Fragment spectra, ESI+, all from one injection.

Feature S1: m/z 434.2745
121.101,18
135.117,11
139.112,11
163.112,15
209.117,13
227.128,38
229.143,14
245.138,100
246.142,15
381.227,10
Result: Likely formula C21H36O8 ([M+NH4]+, ion C21H40NO8+). Confidence 0.91. It comes off at 4.2 min.
Peak assignments: 381.227 C21H33O6+ | 245.138 C12H21O5+ | 229.143 C12H21O4+ | 227.128 C12H19O4+ | 209.117 C12H17O3+ | 163.112 C11H15O+ | 139.112 C9H15O+ | 135.117 C10H15+

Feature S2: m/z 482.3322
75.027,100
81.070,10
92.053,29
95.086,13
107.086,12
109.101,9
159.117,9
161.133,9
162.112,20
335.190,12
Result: Likely formula C27H47NO4S ([M+H]+, ion C27H48NO4S+). Confidence 0.97. It comes off at 4.2 min.
Structure candidates for C27H47NO4S [M+H]+, most likely first: CSCCNC(=O)CCC(C)C1CCC2C3C(O)C(O)C4CC(O)CCC4(C)C3CCC12C 48% | CSCCNC(=O)CCC(C)C1CCC2C3C(O)CC4CC(O)CCC4(C)C3CC(O)C12C 4% | CSCCNC1CCC2(C)C(C1)CC(O)C1C2CC(O)C2(C)C(C(C)CCC(=O)O)CCC12 4% | not listed 44%
Peak assignments: 335.190 C19H29NO2S+• | 162.112 C7H16NO3+ | 161.133 C12H17+ | 159.117 C12H15+ | 109.101 C8H13+ | 107.086 C8H11+ | 95.086 C7H11+ | 92.053 C3H10NS+ | 81.070 C6H9+ | 75.027 C3H7S+

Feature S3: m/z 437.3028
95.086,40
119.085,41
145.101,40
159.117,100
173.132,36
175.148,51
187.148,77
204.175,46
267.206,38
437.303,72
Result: Ion formula C29H41O3+; adduct and structure open. Confidence 1.00. It comes off at 4.2 min.
Peak assignments: 437.303 precursor | 187.148 C14H19+ | 175.148 C13H19+ | 173.132 C13H17+ | 159.117 C12H15+ | 145.101 C11H13+ | 119.085 C9H11+ | 95.086 C7H11+

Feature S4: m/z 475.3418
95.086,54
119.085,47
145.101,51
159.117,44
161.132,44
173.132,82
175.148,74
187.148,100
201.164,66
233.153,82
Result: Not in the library, but it fragments like ilexgeninA (CC1CCC2(C(=O)O)CCC3(C)C(=CCC4C5(C)CCC(O)C(C)(C(=O)O)C5CCC43C)C2C1(C)O) offset by -27.9949 = -CO. That gives C29H46O5 ([M+H]+). The link is tentative. It comes off at 4.3 min.
Peak assignments: 201.164 C15H21+ | 187.148 C14H19+ | 175.148 C13H19+ | 173.132 C13H17+ | 161.132 C12H17+ | 159.117 C12H15+ | 145.101 C11H13+ | 119.085 C9H11+ | 95.086 C7H11+

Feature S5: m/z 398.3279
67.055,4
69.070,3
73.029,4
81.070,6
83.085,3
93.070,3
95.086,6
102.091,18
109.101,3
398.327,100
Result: Ion formula C23H44NO4+; adduct and structure open. Confidence 0.97. It comes off at 4.3 min.
Peak assignments: 398.327 precursor | 109.101 C8H13+ | 102.091 C5H12NO+ | 95.086 C7H11+ | 93.070 C7H9+ | 83.085 C6H11+ | 81.070 C6H9+ | 73.029 C3H5O2+ | 69.070 C5H9+ | 67.055 C5H7+

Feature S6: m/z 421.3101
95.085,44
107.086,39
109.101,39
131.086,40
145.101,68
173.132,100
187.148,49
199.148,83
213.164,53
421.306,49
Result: Ion formula C29H41O2+; adduct and structure open. Confidence 0.99. It comes off at 4.3 min.
Peak assignments: 421.306 precursor | 213.164 C16H21+ | 199.148 C15H19+ | 187.148 C14H19+ | 173.132 C13H17+ | 145.101 C11H13+ | 131.086 C10H11+ | 109.101 C8H13+ | 107.086 C8H11+ | 95.085 C7H11+

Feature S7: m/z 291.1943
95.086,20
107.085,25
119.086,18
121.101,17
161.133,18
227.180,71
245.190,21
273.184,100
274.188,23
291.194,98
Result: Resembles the [M+H-H2O]+ spectrum of 12,15-dihydroxy-7-methyl-8-oxabicyclo[11.3.0]hexadeca-2,10-dien-9-one (CC1CCCC=CC2CC(O)CC2C(O)C=CC(=O)O1, m/z 263.1642); the precursor differs by +C2H4. That gives C18H27O3+. The formula is firmer than the structure. It comes off at 4.3 min.
Peak assignments: 291.194 precursor | 273.184 C18H25O2+ | 245.190 C17H25O+ | 227.180 C17H23+ | 161.133 C12H17+ | 119.086 C9H11+ | 107.085 C8H11+ | 95.086 C7H11+

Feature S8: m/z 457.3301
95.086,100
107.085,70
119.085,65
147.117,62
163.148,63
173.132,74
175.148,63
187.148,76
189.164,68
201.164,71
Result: Level 3: related to the [M+H-H2O]+ ion of Asiatic Acid, CC1CCC2(C(=O)O)CCC3(C)C(=CCC4C5(C)CC(O)C(O)C(C)(CO)C5CCC43C)C2C1C, with -CH2 (-14.0157 Da). That gives C29H45O4+. The formula is firmer than the structure. It comes off at 4.4 min.
Peak assignments: 201.164 C15H21+ | 189.164 C14H21+ | 187.148 C14H19+ | 175.148 C13H19+ | 173.132 C13H17+ | 163.148 C12H19+ | 147.117 C11H15+ | 119.085 C9H11+ | 107.085 C8H11+ | 95.086 C7H11+

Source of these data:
Organism: Mus musculus
Instrument: Q Exactive
Preparation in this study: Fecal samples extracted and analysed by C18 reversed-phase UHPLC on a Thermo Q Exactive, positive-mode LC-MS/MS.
Method: C18 RP UHPLC, Q Exactive, positive mode
Treatment: control (no sleep disruption)
Material: feces
Time: before sleep disruption
Medium: regular chow diet
Strain: C57BL/6N
Latitude and longitude as deposited: 42.06 N, 87.67 W
Project: ONR MouseStudy
Accession: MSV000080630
